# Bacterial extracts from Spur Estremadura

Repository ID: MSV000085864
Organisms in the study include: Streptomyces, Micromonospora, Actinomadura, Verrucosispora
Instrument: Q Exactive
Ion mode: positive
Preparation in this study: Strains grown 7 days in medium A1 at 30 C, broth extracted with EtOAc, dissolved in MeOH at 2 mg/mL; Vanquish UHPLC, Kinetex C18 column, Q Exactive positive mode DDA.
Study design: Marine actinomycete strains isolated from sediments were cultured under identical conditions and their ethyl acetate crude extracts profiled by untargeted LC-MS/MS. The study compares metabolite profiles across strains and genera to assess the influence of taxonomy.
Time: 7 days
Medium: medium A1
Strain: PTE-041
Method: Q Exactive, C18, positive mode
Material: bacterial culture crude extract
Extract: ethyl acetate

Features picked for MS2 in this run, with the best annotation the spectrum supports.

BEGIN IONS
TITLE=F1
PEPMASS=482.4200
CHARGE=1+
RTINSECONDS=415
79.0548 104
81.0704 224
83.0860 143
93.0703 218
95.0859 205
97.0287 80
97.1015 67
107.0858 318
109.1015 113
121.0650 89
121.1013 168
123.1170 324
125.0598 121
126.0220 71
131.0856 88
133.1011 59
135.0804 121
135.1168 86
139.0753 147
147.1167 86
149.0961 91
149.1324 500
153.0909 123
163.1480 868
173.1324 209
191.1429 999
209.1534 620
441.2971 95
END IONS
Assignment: The ion is C29H56NO4+. Likely class: Fatty Acyls. Confidence 0.92.
Annotated peaks: 79.0548: C6H7+ | 81.0704: C6H9+ | 83.0860: C6H11+ | 93.0703: C7H9+ | 95.0859: C7H11+ | 97.0287: C5H5O2+ | 97.1015: C7H13+ | 107.0858: C8H11+ | 109.1015: C8H13+ | 121.0650: C8H9O+ | 121.1013: C9H13+ | 123.1170: C9H15+ | 125.0598: C7H9O2+ | 131.0856: C10H11+ | 133.1011: C10H13+ | 135.0804: C9H11O+ | 135.1168: C10H15+ | 139.0753: C8H11O2+ | 147.1167: C11H15+ | 149.0961: C10H13O+ | 149.1324: C11H17+ | 153.0909: C9H13O2+ | 163.1480: C12H19+ | 173.1324: C13H17+ | 191.1429: C13H19O+ | 209.1534: C13H21O2+

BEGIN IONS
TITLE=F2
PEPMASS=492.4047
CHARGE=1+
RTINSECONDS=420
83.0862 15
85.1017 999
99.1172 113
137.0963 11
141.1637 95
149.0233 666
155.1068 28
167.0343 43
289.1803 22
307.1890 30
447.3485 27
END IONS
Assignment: C30H54NO4+; most likely C30H50O4 as [M+NH4]+. No structure assigned. Likely class: Benzene and substituted derivatives. Confidence 0.94.
Ranked candidates for C30H50O4 [M+NH4]+: 0.04 Diundecyl phthalate, CCCCCCCCCCCOC(=O)c1ccccc1C(=O)OCCCCCCCCCCC | 0.03 bis(9-methyldecyl) benzene-1,4-dicarboxylate, CC(C)CCCCCCCCOC(=O)c1ccc(C(=O)OCCCCCCCCC(C)C)cc1 | 0.03 CCCCCCCCCCCCOC(=O)c1ccc(C(=O)OCCCCCCCCCC)cc1 (in silico) | 0.90 something else
Annotated peaks: 85.1017: C6H13+ | 99.1172: C7H15+ | 141.1637: C10H21+ | 149.0233: C8H5O3+ | 167.0343: C8H7O4+

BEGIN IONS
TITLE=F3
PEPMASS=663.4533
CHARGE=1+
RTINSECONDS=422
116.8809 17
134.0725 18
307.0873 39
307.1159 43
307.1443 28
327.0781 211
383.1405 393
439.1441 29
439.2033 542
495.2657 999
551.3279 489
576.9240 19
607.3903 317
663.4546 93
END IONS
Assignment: C42H63O4P, seen as [M+H]+. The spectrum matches Tris(2,4-di-tert-butylphenyl)phosphate, CC(C)(C)c1ccc(OP(=O)(Oc2ccc(C(C)(C)C)cc2C(C)(C)C)Oc2ccc(C(C)(C)C)cc2C(C)(C)C)c(C(C)(C)C)c1 (MSI level 2). No standard was run, so an isomer is possible. (Organic phosphoric acids and derivatives).
Annotated peaks: 383.1405: C22H24O4P+ | 439.2033: C26H32O4P+ | 495.2657: C30H40O4P+ | 551.3279: C34H48O4P+ | 607.3903: C38H56O4P+ | 663.4546: C42H64O4P+ (precursor)

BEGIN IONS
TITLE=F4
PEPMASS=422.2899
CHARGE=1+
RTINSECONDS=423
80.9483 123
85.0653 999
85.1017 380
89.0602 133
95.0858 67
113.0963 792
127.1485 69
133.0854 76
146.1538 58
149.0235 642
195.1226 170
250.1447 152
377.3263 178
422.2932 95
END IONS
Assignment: Best ion formula, uncertain: C24H40NO5+. Confidence 0.80.
Annotated peaks: 85.0653: C5H9O+ | 85.1017: C6H13+ | 95.0858: C7H11+ | 113.0963: C7H13O+ | 127.1485: C9H19+ | 149.0235: C8H5O3+ | 195.1226: C8H19O5+ | 250.1447: C14H20NO3+ | 422.2932: C24H40NO5+ (precursor)

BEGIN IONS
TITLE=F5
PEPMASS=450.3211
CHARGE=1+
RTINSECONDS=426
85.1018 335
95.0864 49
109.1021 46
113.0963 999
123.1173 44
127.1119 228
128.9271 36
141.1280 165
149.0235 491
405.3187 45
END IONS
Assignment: The ion is C26H44NO5+. Likely class: Benzene and substituted derivatives. Confidence 0.99.
Annotated peaks: 85.1018: C6H13+ | 95.0864: C7H11+ | 109.1021: C8H13+ | 113.0963: C7H13O+ | 123.1173: C9H15+ | 127.1119: C8H15O+ | 141.1280: C9H17O+ | 149.0235: C8H5O3+

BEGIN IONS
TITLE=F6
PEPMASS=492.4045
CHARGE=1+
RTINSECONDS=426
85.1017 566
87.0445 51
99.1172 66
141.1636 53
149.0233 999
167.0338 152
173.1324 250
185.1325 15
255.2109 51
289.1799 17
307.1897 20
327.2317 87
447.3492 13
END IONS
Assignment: C30H54NO4+; most likely C30H50O4 as [M+NH4]+. No structure assigned. Likely class: Benzene and substituted derivatives. Confidence 0.92.
Ranked candidates for C30H50O4 [M+NH4]+: 0.04 Diundecyl phthalate, CCCCCCCCCCCOC(=O)c1ccccc1C(=O)OCCCCCCCCCCC | 0.03 bis(9-methyldecyl) benzene-1,4-dicarboxylate, CC(C)CCCCCCCCOC(=O)c1ccc(C(=O)OCCCCCCCCC(C)C)cc1 | 0.03 CCCCCCCCCCCCOC(=O)c1ccc(C(=O)OCCCCCCCCCC)cc1 (in silico) | 0.90 something else
Annotated peaks: 85.1017: C6H13+ | 87.0445: C4H7O2+ | 99.1172: C7H15+ | 141.1636: C10H21+ | 149.0233: C8H5O3+ | 167.0338: C8H7O4+ | 173.1324: C13H17+ | 255.2109: C19H27+

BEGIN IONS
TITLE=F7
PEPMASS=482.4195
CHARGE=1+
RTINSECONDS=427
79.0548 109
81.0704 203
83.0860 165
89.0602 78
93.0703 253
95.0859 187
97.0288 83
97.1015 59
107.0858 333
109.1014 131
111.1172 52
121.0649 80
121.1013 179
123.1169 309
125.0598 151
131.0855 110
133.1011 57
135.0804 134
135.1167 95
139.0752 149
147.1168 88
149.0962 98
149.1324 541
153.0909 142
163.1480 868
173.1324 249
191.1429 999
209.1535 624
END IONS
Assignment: The ion is C29H56NO4+. Likely class: Fatty Acyls. Confidence 0.92.
Annotated peaks: 79.0548: C6H7+ | 81.0704: C6H9+ | 83.0860: C6H11+ | 93.0703: C7H9+ | 95.0859: C7H11+ | 97.0288: C5H5O2+ | 97.1015: C7H13+ | 107.0858: C8H11+ | 109.1014: C8H13+ | 111.1172: C8H15+ | 121.0649: C8H9O+ | 121.1013: C9H13+ | 123.1169: C9H15+ | 125.0598: C7H9O2+ | 131.0855: C10H11+ | 133.1011: C10H13+ | 135.0804: C9H11O+ | 135.1167: C10H15+ | 139.0752: C8H11O2+ | 147.1168: C11H15+ | 149.0962: C10H13O+ | 149.1324: C11H17+ | 153.0909: C9H13O2+ | 163.1480: C12H19+ | 173.1324: C13H17+ | 191.1429: C13H19O+ | 209.1535: C13H21O2+

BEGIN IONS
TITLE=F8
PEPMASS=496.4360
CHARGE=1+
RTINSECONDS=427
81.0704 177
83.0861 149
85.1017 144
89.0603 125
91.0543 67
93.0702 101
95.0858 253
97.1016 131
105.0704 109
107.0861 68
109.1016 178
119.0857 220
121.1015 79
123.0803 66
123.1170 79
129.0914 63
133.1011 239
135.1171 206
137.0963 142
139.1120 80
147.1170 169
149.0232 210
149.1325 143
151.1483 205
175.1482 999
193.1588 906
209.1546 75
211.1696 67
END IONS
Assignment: Best ion formula, uncertain: C30H58NO4+. Confidence 0.66.
Annotated peaks: 81.0704: C6H9+ | 83.0861: C6H11+ | 85.1017: C6H13+ | 91.0543: C7H7+ | 93.0702: C7H9+ | 95.0858: C7H11+ | 97.1016: C7H13+ | 105.0704: C8H9+ | 107.0861: C8H11+ | 109.1016: C8H13+ | 119.0857: C9H11+ | 121.1015: C9H13+ | 123.0803: C8H11O+ | 123.1170: C9H15+ | 129.0914: C7H13O2+ | 133.1011: C10H13+ | 135.1171: C10H15+ | 137.0963: C9H13O+ | 139.1120: C9H15O+ | 147.1170: C11H15+ | 149.1325: C11H17+ | 151.1483: C11H19+ | 175.1482: C13H19+ | 193.1588: C13H21O+ | 209.1546: C13H21O2+ | 211.1696: C13H23O2+

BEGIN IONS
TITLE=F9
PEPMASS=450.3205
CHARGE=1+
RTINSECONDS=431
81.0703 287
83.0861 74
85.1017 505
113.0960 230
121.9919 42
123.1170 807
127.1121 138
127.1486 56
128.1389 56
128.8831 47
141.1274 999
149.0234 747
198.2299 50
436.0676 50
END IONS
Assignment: C26H44NO5+; most likely C26H40O5 as [M+NH4]+. No structure assigned. Likely class: Benzene and substituted derivatives. Confidence 0.95.
Annotated peaks: 81.0703: C6H9+ | 83.0861: C6H11+ | 85.1017: C6H13+ | 113.0960: C7H13O+ | 123.1170: C9H15+ | 127.1121: C8H15O+ | 127.1486: C9H19+ | 141.1274: C9H17O+ | 149.0234: C8H5O3+

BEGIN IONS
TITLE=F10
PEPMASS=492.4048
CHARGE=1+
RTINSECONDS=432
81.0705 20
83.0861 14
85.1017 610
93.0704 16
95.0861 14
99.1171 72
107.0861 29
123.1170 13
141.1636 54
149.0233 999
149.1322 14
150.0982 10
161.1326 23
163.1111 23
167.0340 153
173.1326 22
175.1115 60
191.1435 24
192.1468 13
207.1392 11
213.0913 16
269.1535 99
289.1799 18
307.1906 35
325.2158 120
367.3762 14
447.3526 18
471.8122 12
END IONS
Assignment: C30H54NO4+; most likely C30H50O4 as [M+NH4]+. No structure assigned. Likely class: Benzene and substituted derivatives. Confidence 0.92.
Ranked candidates for C30H50O4 [M+NH4]+: 0.04 Diundecyl phthalate, CCCCCCCCCCCOC(=O)c1ccccc1C(=O)OCCCCCCCCCCC | 0.03 bis(9-methyldecyl) benzene-1,4-dicarboxylate, CC(C)CCCCCCCCOC(=O)c1ccc(C(=O)OCCCCCCCCC(C)C)cc1 | 0.03 CCCCCCCCCCCCOC(=O)c1ccc(C(=O)OCCCCCCCCCC)cc1 (in silico) | 0.90 something else
Annotated peaks: 85.1017: C6H13+ | 99.1171: C7H15+ | 141.1636: C10H21+ | 149.0233: C8H5O3+ | 167.0340: C8H7O4+ | 175.1115: C12H15O+ | 269.1535: C18H21O2+

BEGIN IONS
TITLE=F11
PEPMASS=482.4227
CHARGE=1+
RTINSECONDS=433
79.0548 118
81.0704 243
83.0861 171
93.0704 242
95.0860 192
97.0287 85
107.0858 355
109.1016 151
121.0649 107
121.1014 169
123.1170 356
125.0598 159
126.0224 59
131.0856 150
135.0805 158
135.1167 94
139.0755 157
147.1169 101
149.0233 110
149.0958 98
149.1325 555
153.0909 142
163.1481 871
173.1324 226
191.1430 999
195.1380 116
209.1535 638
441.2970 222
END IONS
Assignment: C29H56NO4+; most likely C29H52O4 as [M+NH4]+. No structure assigned. Likely class: Fatty Acyls. Confidence 0.92.
Annotated peaks: 79.0548: C6H7+ | 81.0704: C6H9+ | 83.0861: C6H11+ | 93.0704: C7H9+ | 95.0860: C7H11+ | 97.0287: C5H5O2+ | 107.0858: C8H11+ | 109.1016: C8H13+ | 121.0649: C8H9O+ | 121.1014: C9H13+ | 123.1170: C9H15+ | 125.0598: C7H9O2+ | 131.0856: C10H11+ | 135.0805: C9H11O+ | 135.1167: C10H15+ | 139.0755: C8H11O2+ | 147.1169: C11H15+ | 149.0958: C10H13O+ | 149.1325: C11H17+ | 153.0909: C9H13O2+ | 163.1481: C12H19+ | 173.1324: C13H17+ | 191.1430: C13H19O+ | 195.1380: C12H19O2+ | 209.1535: C13H21O2+

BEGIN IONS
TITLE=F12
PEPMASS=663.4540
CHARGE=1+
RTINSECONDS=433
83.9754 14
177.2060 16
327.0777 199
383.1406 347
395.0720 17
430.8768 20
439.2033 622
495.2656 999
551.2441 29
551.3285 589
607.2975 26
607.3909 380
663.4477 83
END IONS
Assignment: Level 2: Tris(2,4-di-tert-butylphenyl)phosphate | C42H63O4P | [M+H]+ | O(c1ccc(C(C)(C)C)cc1C(C)(C)C)P(=O)(Oc1ccc(C(C)(C)C)cc1C(C)(C)C)Oc1ccc(C(C)(C)C)cc1C(C)(C)C Isomers are not excluded. Belongs to Organic acids and derivatives / Organic phosphoric acids and derivatives.
Annotated peaks: 383.1406: C22H24O4P+ | 439.2033: C26H32O4P+ | 495.2656: C30H40O4P+ | 551.3285: C34H48O4P+ | 607.3909: C38H56O4P+ | 663.4477: C42H64O4P+ (precursor)

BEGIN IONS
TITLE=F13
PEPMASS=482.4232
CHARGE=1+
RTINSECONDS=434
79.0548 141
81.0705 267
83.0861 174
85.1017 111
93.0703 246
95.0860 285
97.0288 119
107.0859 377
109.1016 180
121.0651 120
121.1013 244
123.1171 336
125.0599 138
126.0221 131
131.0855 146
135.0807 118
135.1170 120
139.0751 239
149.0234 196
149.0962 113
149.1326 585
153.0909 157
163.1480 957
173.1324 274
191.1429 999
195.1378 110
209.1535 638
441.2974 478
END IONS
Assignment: C29H56NO4+; most likely C29H52O4 as [M+NH4]+. No structure assigned. Likely class: Fatty Acyls. Confidence 0.92.
Annotated peaks: 79.0548: C6H7+ | 81.0705: C6H9+ | 83.0861: C6H11+ | 85.1017: C6H13+ | 93.0703: C7H9+ | 95.0860: C7H11+ | 97.0288: C5H5O2+ | 107.0859: C8H11+ | 109.1016: C8H13+ | 121.0651: C8H9O+ | 121.1013: C9H13+ | 123.1171: C9H15+ | 125.0599: C7H9O2+ | 131.0855: C10H11+ | 135.0807: C9H11O+ | 135.1170: C10H15+ | 139.0751: C8H11O2+ | 149.0962: C10H13O+ | 149.1326: C11H17+ | 153.0909: C9H13O2+ | 163.1480: C12H19+ | 173.1324: C13H17+ | 191.1429: C13H19O+ | 195.1378: C12H19O2+ | 209.1535: C13H21O2+

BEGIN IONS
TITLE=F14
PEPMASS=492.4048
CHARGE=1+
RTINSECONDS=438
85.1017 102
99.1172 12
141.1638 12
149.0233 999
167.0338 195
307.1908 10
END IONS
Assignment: C30H54NO4+; most likely C30H50O4 as [M+NH4]+. No structure assigned. Likely class: Benzene and substituted derivatives. Confidence 0.92.
Ranked candidates for C30H50O4 [M+NH4]+: 0.04 Diundecyl phthalate, CCCCCCCCCCCOC(=O)c1ccccc1C(=O)OCCCCCCCCCCC | 0.03 bis(9-methyldecyl) benzene-1,4-dicarboxylate, CC(C)CCCCCCCCOC(=O)c1ccc(C(=O)OCCCCCCCCC(C)C)cc1 | 0.03 CCCCCCCCCCCCOC(=O)c1ccc(C(=O)OCCCCCCCCCC)cc1 (in silico) | 0.90 something else
Annotated peaks: 85.1017: C6H13+ | 149.0233: C8H5O3+ | 167.0338: C8H7O4+

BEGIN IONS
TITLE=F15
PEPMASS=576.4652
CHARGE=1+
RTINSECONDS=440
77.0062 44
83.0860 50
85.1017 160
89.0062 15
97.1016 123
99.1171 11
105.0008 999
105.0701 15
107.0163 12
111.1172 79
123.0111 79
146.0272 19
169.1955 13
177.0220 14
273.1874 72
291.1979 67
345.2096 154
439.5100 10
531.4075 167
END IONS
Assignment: C32H66NO5S+; most likely C32H62O5S as [M+NH4]+. No structure assigned. Likely class: Carboxylic acids and derivatives. Confidence 0.95.
Annotated peaks: 77.0062: C2H5OS+ | 83.0860: C6H11+ | 85.1017: C6H13+ | 97.1016: C7H13+ | 105.0008: C3H5O2S+ | 111.1172: C8H15+ | 123.0111: C3H7O3S+ | 531.4075: C30H59O5S+

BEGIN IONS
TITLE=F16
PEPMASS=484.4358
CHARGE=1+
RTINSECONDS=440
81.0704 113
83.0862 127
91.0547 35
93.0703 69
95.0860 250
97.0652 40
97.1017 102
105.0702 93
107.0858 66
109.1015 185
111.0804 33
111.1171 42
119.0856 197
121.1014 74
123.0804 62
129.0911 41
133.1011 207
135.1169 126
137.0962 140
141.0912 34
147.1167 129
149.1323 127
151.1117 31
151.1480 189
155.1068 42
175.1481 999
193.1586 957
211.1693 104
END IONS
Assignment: The ion is C29H58NO4+. Confidence 0.99.
Annotated peaks: 81.0704: C6H9+ | 83.0862: C6H11+ | 93.0703: C7H9+ | 95.0860: C7H11+ | 97.0652: C6H9O+ | 97.1017: C7H13+ | 105.0702: C8H9+ | 107.0858: C8H11+ | 109.1015: C8H13+ | 111.1171: C8H15+ | 119.0856: C9H11+ | 121.1014: C9H13+ | 123.0804: C8H11O+ | 129.0911: C7H13O2+ | 133.1011: C10H13+ | 135.1169: C10H15+ | 137.0962: C9H13O+ | 147.1167: C11H15+ | 149.1323: C11H17+ | 151.1480: C11H19+ | 155.1068: C9H15O2+ | 175.1481: C13H19+ | 193.1586: C13H21O+ | 211.1693: C13H23O2+

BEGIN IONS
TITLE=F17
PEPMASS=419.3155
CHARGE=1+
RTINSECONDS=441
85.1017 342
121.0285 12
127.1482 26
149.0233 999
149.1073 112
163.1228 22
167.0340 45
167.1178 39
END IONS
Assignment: The ion is C26H43O4+. Likely class: Benzene and substituted derivatives. Confidence 1.00.
Annotated peaks: 85.1017: C6H13+ | 149.0233: C8H5O3+ | 167.0340: C8H7O4+

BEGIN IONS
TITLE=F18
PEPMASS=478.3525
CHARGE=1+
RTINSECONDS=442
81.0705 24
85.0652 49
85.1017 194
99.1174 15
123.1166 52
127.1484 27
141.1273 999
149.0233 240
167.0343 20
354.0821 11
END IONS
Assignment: Best ion formula, uncertain: C28H48NO5+. Confidence 0.81.
Annotated peaks: 85.0652: C5H9O+ | 85.1017: C6H13+ | 123.1166: C9H15+ | 141.1273: C9H17O+ | 149.0233: C8H5O3+

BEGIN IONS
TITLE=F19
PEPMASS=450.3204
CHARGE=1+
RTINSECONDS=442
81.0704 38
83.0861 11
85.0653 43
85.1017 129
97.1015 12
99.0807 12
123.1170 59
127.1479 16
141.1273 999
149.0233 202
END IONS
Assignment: C26H44NO5+; most likely C26H40O5 as [M+NH4]+. No structure assigned. Likely class: Benzene and substituted derivatives. Confidence 0.96.
Annotated peaks: 85.0653: C5H9O+ | 85.1017: C6H13+ | 123.1170: C9H15+ | 141.1273: C9H17O+ | 149.0233: C8H5O3+

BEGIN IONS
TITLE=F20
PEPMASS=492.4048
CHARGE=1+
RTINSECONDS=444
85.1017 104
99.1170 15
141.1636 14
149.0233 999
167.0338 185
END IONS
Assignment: C30H54NO4+; most likely C30H50O4 as [M+NH4]+. No structure assigned. Likely class: Benzene and substituted derivatives. Confidence 0.92.
Ranked candidates for C30H50O4 [M+NH4]+: 0.04 Diundecyl phthalate, CCCCCCCCCCCOC(=O)c1ccccc1C(=O)OCCCCCCCCCCC | 0.03 bis(9-methyldecyl) benzene-1,4-dicarboxylate, CC(C)CCCCCCCCOC(=O)c1ccc(C(=O)OCCCCCCCCC(C)C)cc1 | 0.03 CCCCCCCCCCCCOC(=O)c1ccc(C(=O)OCCCCCCCCCC)cc1 (in silico) | 0.90 something else
Annotated peaks: 85.1017: C6H13+ | 149.0233: C8H5O3+ | 167.0338: C8H7O4+

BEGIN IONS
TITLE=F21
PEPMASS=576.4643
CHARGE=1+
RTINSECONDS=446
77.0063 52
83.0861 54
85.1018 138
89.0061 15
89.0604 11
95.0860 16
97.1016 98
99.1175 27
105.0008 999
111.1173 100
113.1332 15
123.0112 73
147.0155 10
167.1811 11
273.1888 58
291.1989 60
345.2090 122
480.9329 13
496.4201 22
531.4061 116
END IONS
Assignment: C32H66NO5S+; most likely C32H62O5S as [M+NH4]+. No structure assigned. Likely class: Carboxylic acids and derivatives. Confidence 0.94.
Annotated peaks: 77.0063: C2H5OS+ | 83.0861: C6H11+ | 85.1018: C6H13+ | 97.1016: C7H13+ | 105.0008: C3H5O2S+ | 111.1173: C8H15+ | 123.0112: C3H7O3S+ | 273.1888: C15H29O2S+ | 291.1989: C15H31O3S+

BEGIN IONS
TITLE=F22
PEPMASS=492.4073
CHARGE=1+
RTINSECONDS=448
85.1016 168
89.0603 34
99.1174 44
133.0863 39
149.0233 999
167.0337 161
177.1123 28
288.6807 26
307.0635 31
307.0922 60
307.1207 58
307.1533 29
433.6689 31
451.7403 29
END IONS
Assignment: C30H54NO4+; most likely C30H50O4 as [M+NH4]+. No structure assigned. Likely class: Benzene and substituted derivatives. Confidence 0.90.
Ranked candidates for C30H50O4 [M+NH4]+: 0.04 Diundecyl phthalate, CCCCCCCCCCCOC(=O)c1ccccc1C(=O)OCCCCCCCCCCC | 0.03 bis(9-methyldecyl) benzene-1,4-dicarboxylate, CC(C)CCCCCCCCOC(=O)c1ccc(C(=O)OCCCCCCCCC(C)C)cc1 | 0.03 CCCCCCCCCCCCOC(=O)c1ccc(C(=O)OCCCCCCCCCC)cc1 (in silico) | 0.90 something else
Annotated peaks: 85.1016: C6H13+ | 99.1174: C7H15+ | 149.0233: C8H5O3+ | 167.0337: C8H7O4+
